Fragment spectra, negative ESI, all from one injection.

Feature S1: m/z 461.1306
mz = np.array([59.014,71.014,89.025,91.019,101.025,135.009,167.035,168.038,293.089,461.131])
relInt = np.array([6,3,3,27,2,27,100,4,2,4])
ann = ["C2H3O2-","","","","","","C8H7O4-","","","C19H25O13- (precursor)"]
Interpretation: Tentative composition C19H25O13-. Energy setting: 27.5.

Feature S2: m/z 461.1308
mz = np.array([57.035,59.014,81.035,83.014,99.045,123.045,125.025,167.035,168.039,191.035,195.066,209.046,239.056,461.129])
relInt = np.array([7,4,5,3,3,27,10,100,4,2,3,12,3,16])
ann = ["C3H5O-","","C5H5O-","","","C7H7O2-","C6H5O3-","C8H7O4-","","","","C10H9O5-","","C19H25O13- (precursor)"]
Interpretation: Ion formula C19H25O13-; adduct and structure open. Class: Organooxygen compounds. Energy setting: 27.5.

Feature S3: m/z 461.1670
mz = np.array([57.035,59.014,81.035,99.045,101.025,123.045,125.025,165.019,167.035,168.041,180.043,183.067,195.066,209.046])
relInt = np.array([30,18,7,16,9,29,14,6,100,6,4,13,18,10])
ann = ["C3H5O-","C2H3O2-","C5H5O-","C5H7O2-","C4H5O3-","C7H7O2-","C6H5O3-","C8H5O4-","C8H7O4-","","","C9H11O4-","C10H11O4-","C10H9O5-"]
Interpretation: C20H29O12-; most likely C20H30O12 as [M-H]-. No structure assigned. Energy setting: 27.5.

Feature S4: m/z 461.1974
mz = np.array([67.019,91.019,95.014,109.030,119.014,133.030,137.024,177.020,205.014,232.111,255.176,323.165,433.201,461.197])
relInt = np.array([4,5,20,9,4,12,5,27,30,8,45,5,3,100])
ann = ["C4H3O-","","C5H3O2-","C6H5O2-","","C8H5O2-","C7H5O3-","C9H5O4-","","C14H16O3-•","C18H23O-","C21H23O3-","","C28H29O6- (precursor)"]
Interpretation: Ion C28H29O6-; neutral C28H30O6, RDBE 14; structure open. Energy setting: 27.5.

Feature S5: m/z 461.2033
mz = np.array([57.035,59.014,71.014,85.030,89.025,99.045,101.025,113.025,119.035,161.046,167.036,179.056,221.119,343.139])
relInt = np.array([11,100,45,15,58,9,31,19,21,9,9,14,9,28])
ann = ["C3H5O-","C2H3O2-","C3H3O2-","C4H5O2-","C3H5O3-","C5H7O2-","C4H5O3-","C5H5O3-","C4H7O4-","C6H9O5-","C8H7O4-","C6H11O6-","C13H17O3-",""]
Interpretation: Ion formula C21H33O11-; adduct and structure open. Energy setting: 27.5.

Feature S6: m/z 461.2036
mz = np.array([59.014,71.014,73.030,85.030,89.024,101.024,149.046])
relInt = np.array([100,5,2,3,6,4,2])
ann = ["C2H3O2-","C3H3O2-","","","C3H5O3-","",""]
Interpretation: Ion formula C21H33O11-; adduct and structure open. Energy setting: 27.5.

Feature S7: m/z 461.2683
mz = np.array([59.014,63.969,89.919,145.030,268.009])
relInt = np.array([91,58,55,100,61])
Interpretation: No confident match or formula. Energy setting: 27.5.

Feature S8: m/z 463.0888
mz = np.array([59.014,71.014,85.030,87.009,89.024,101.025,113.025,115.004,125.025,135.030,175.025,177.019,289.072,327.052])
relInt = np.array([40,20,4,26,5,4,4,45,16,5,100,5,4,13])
ann = ["C2H3O2-","C3H3O2-","","C3H3O3-","C3H5O3-","","","C4H3O4-","C6H5O3-","C4H7O5-","C6H7O6-","C9H5O4-","","C17H11O7-"]
Interpretation: C21H19O12-; most likely C21H20O12 as [M-H]-. No structure assigned. Energy setting: 27.5.

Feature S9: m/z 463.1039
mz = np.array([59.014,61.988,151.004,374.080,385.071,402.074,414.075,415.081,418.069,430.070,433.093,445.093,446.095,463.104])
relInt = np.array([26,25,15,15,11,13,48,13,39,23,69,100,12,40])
ann = ["C2H3O2-","","","C22H14O6-•","C23H13O6- (loss of C2H6O3)","","C24H14O7-•","","C23H14O8-•","C24H14O8-•","C24H17O8- (loss of CH2O)","C25H17O8- (loss of H2O)","","C25H19O9- (precursor)"]
Interpretation: Ion formula C25H19O9-; adduct and structure open. Energy setting: 27.5.

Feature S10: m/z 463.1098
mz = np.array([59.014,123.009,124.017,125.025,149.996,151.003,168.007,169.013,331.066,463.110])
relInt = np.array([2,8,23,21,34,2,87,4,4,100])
ann = ["","","C6H4O3-•","C6H5O3-","","","C7H4O5-•","","","C18H23O14- (precursor)"]
Interpretation: C18H23O14-; most likely C18H24O14 as [M-H]-. No structure assigned. Class: Benzene and substituted derivatives. Energy setting: 27.5.

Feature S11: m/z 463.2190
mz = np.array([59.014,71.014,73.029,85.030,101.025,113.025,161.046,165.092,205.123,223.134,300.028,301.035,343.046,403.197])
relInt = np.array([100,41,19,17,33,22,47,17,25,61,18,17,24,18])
ann = ["C2H3O2-","C3H3O2-","C3H5O2-","C4H5O2-","C4H5O3-","C5H5O3-","C6H9O5-","C10H13O2-","C13H17O2-","C13H19O3-","","","","C19H31O9- (loss of C2H4O2)"]
Interpretation: Ion formula C21H35O11-; adduct and structure open. Energy setting: 27.5.

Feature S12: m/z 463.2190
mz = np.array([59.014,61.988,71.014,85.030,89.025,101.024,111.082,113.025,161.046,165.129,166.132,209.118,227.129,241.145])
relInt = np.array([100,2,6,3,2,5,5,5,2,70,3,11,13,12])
ann = ["C2H3O2-","","C3H3O2-","","","C4H5O3-","C7H11O-","C5H5O3-","","C11H17O-","","C12H17O3-","C12H19O4-","C13H21O4-"]
Interpretation: Tentative composition C21H35O11-. Energy setting: 27.5.

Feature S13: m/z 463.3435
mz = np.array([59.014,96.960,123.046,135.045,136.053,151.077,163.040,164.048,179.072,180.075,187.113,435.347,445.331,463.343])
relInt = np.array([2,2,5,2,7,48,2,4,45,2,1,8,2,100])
ann = ["","","C7H7O2-","","C8H8O2-•","C9H11O2-","C9H7O3-","","C10H11O3-","","","","","C28H47O5- (precursor)"]
Interpretation: C28H47O5-; most likely C28H48O5 as [M-H]-. No structure assigned. Class: Prenol lipids. Energy setting: 27.5.

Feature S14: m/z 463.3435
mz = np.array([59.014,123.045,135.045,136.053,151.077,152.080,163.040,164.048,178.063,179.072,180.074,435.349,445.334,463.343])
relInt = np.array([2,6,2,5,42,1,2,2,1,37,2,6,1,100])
ann = ["C2H3O2-","C7H7O2-","C8H7O2-","C8H8O2-•","C9H11O2-","","C9H7O3-","","","C10H11O3-","","C27H47O4- (loss of CO)","","C28H47O5- (precursor)"]
Interpretation: C28H47O5-; most likely C28H48O5 as [M-H]-. No structure assigned. Class: Prenol lipids. Energy setting: 27.5.

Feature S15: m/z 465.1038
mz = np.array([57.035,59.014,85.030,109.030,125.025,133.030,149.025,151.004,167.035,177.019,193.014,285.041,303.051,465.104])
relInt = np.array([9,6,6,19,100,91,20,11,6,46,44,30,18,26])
ann = ["C3H5O-","C2H3O2-","C4H5O2-","C6H5O2-","C6H5O3-","C8H5O2-","C8H5O3-","","C8H7O4-","C9H5O4-","C9H5O5-","C15H9O6-","C15H11O7-","C21H21O12- (precursor)"]
Interpretation: C21H21O12-; most likely C21H22O12 as [M-H]-. No structure assigned. Energy setting: 27.5.

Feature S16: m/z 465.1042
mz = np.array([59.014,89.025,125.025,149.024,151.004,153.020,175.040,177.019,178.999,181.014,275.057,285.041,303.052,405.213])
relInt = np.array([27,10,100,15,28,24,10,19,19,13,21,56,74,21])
ann = ["","","C6H5O3-","C8H5O3-","","C7H5O4-","C10H7O3-","C9H5O4-","","C8H5O5-","C14H11O6-","C15H9O6-","C15H11O7-",""]
Interpretation: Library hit: Taxifolin 7-glucoside; C21H22O12; [M-H]-; O=C1c2c(O)cc(OC3OC(CO)C(O)C(O)C3O)cc2OC(c2ccc(O)c(O)c2)C1O. A positional isomer or stereoisomer could give the same spectrum. Compound class: Phenylpropanoids and polyketides / Flavonoids. Energy setting: 27.5.

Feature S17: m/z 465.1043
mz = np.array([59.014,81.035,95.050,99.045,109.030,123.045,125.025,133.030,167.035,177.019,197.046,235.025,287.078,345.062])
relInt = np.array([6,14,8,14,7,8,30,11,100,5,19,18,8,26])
ann = ["C2H3O2-","C5H5O-","C6H7O-","C5H7O2-","C6H5O2-","C7H7O2-","C6H5O3-","C8H5O2-","C8H7O4-","C9H5O4-","C9H9O5-","C11H7O6-","C12H15O8-","C17H13O8-"]
Interpretation: O=C1c2c(cc(O)c(C3OC(CO)C(O)C(O)C3O)c2O)OC(c2ccc(O)c(O)c2)C1O or a close isomer (C21H22O12, [M-H]-). Class: Flavonoids. Energy setting: 27.5.

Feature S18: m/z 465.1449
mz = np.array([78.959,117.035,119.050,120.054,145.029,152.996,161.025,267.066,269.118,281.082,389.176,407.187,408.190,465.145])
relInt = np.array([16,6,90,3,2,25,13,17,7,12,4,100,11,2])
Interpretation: Unassigned. Energy setting: 27.5.

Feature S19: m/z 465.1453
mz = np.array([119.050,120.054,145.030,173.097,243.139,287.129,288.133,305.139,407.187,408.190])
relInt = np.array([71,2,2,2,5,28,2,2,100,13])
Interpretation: Unknown. Energy setting: 27.5.

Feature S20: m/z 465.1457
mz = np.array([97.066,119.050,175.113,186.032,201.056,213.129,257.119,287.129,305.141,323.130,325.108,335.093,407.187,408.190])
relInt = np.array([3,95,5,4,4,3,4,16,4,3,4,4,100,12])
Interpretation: Unknown. Energy setting: 27.5.

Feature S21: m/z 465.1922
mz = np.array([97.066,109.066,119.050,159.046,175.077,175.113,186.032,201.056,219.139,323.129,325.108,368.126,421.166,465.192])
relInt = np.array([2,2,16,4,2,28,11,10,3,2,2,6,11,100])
ann = ["C6H9O-","C7H9O-","C8H7O-","C10H7O2-","C11H11O2-","C12H15O-","C11H6O3-•","C12H9O3-","C14H19O2-","C20H19O4-","C19H17O5-","C21H20O6-•","C25H25O6- (loss of C2H4O)","C27H29O7- (precursor)"]
Interpretation: C27H29O7-; most likely C27H30O7 as [M-H]-. No structure assigned. Energy setting: 27.5.

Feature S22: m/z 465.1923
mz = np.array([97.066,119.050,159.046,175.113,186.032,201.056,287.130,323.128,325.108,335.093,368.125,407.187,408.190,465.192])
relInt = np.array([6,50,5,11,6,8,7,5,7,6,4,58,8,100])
ann = ["C6H9O-","C8H7O-","C10H7O2-","C12H15O-","C11H6O3-•","C12H9O3-","C17H19O4-","","C19H17O5-","C20H15O5-","","C25H27O5- (loss of C2H2O2)","","C27H29O7- (precursor)"]
Interpretation: C27H29O7-; most likely C27H30O7 as [M-H]-. No structure assigned. Energy setting: 27.5.

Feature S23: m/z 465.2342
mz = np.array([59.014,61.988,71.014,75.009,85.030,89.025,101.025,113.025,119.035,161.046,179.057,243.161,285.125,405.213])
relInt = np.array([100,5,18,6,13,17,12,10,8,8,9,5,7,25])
ann = ["C2H3O2-","","C3H3O2-","","C4H5O2-","C3H5O3-","C4H5O3-","C5H5O3-","C4H7O4-","C6H9O5-","C6H11O6-","C13H23O4-","","C19H33O9- (loss of C2H4O2)"]
Interpretation: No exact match. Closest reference: a known compound, CC(O)C=CC1(O)C(C)C(O)C(OC2OC(CO)C(O)C(O)C2O)CC1(C)C ([M+HCOO]- 451.2185), shifted by +14.0157 (+CH2). 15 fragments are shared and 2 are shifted. So [M+HCOO]- of C20H36O9. Suggests one more CH2 (methylated form or homolog). The formula is firmer than the structure. Energy setting: 27.5.

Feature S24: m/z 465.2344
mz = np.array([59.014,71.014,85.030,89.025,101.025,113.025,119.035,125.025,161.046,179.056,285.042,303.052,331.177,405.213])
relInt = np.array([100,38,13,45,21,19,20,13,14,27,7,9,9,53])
ann = ["C2H3O2-","C3H3O2-","C4H5O2-","C3H5O3-","C4H5O3-","C5H5O3-","C4H7O4-","C6H5O3-","C6H9O5-","C6H11O6-","","","","C19H33O9- (loss of C2H4O2)"]
Interpretation: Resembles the [M+HCOO]- spectrum of a known compound (CC(O)C=CC1(O)C(C)C(OC2OC(CO)C(O)C(O)C2O)C(O)CC1(C)C, m/z 451.2185); the precursor differs by +CH2. (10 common, 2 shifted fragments) That gives C20H36O9 ([M+HCOO]-). Most simply one more CH2 (methylated form or homolog), position undetermined. Treat the relationship as a lead only. Energy setting: 27.5.

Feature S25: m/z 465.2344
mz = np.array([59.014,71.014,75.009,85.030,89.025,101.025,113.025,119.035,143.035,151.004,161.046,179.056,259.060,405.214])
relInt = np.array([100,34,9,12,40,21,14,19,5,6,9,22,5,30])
ann = ["C2H3O2-","C3H3O2-","","C4H5O2-","C3H5O3-","C4H5O3-","C5H5O3-","C4H7O4-","C6H7O4-","","C6H9O5-","C6H11O6-","","C19H33O9- (loss of C2H4O2)"]
Interpretation: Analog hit: a known compound | CC(O)C=CC1(O)C(C)C(OC2OC(CO)C(O)C(O)C2O)C(O)CC1(C)C | [M+HCOO]- | delta +14.0157 | +CH2. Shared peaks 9, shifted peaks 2. So [M+HCOO]- of C20H36O9. Most simply one more CH2 (methylated form or homolog), position undetermined. The scaffold is a hypothesis. Energy setting: 27.5.

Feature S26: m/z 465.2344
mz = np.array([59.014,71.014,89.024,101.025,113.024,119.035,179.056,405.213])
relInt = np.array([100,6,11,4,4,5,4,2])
ann = ["C2H3O2-","C3H3O2-","C3H5O3-","C4H5O3-","","C4H7O4-","",""]
Interpretation: Ion formula C21H37O11-; adduct and structure open. Energy setting: 27.5.

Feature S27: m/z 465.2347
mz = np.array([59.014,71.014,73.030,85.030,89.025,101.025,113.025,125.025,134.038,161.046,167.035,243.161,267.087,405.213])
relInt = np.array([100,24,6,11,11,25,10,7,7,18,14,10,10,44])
ann = ["C2H3O2-","C3H3O2-","C3H5O2-","C4H5O2-","C3H5O3-","C4H5O3-","C5H5O3-","","","C6H9O5-","","C13H23O4-","","C19H33O9- (loss of C2H4O2)"]
Interpretation: Level 3: related to the [M+HCOO]- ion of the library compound, CC(O)C=CC1(O)C(C)C(O)C(OC2OC(CO)C(O)C(O)C2O)CC1(C)C, with +CH2 (+14.0157 Da). (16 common, 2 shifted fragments) That gives C20H36O9 ([M+HCOO]-). Most simply one more CH2 (methylated form or homolog), position undetermined. Treat the relationship as a lead only. Energy setting: 27.5.

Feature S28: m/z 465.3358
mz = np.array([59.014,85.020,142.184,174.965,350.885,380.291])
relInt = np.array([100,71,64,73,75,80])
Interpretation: Unassigned. Energy setting: 27.5.

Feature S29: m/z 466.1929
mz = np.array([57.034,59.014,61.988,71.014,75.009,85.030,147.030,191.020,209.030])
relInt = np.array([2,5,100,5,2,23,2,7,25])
ann = ["","C2H3O2-","","C3H3O2-","","C4H5O2-","","C6H7O7-","C6H9O8-"]
Interpretation: Precursor ion composition C19H32NO12-; no structure assigned. Energy setting: 27.5.

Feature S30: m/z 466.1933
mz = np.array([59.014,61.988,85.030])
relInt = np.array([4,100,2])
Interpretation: Not annotated. Energy setting: 27.5.

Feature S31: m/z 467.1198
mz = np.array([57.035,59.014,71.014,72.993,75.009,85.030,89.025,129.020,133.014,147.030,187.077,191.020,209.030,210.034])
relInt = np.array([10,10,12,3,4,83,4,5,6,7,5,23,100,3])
ann = ["C3H5O-","C2H3O2-","C3H3O2-","","C2H3O3-","C4H5O2-","C3H5O3-","C5H5O4-","C4H5O5-","C5H7O5-","C12H11O2-","C6H7O7-","C6H9O8-",""]
Interpretation: C21H23O12-; most likely C21H24O12 as [M-H]-. No structure assigned. Energy setting: 27.5.

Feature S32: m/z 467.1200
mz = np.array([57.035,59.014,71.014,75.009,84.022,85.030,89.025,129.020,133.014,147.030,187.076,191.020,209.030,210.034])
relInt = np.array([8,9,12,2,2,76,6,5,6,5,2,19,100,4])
ann = ["C3H5O-","C2H3O2-","C3H3O2-","","","C4H5O2-","C3H5O3-","C5H5O4-","C4H5O5-","C5H7O5-","","C6H7O7-","C6H9O8-",""]
Interpretation: C21H23O12-; most likely C21H24O12 as [M-H]-. No structure assigned. Energy setting: 27.5.

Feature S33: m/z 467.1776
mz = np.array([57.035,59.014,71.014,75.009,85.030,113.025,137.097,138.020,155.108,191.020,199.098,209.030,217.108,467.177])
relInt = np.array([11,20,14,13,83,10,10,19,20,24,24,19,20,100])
ann = ["C3H5O-","C2H3O2-","C3H3O2-","C2H3O3-","C4H5O2-","C5H5O3-","C9H13O-","","C9H15O2-","C6H7O7-","C10H15O4-","C6H9O8-","C10H17O5-","C19H31O13- (precursor)"]
Interpretation: Tentative composition C19H31O13-. Energy setting: 27.5.

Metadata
Source given for the study: Rhynchosia volubilis
Instrument: Q Exactive
Study: Reference metabolome of Rhynchosia volubilis, several tissues, redundant spectra removed
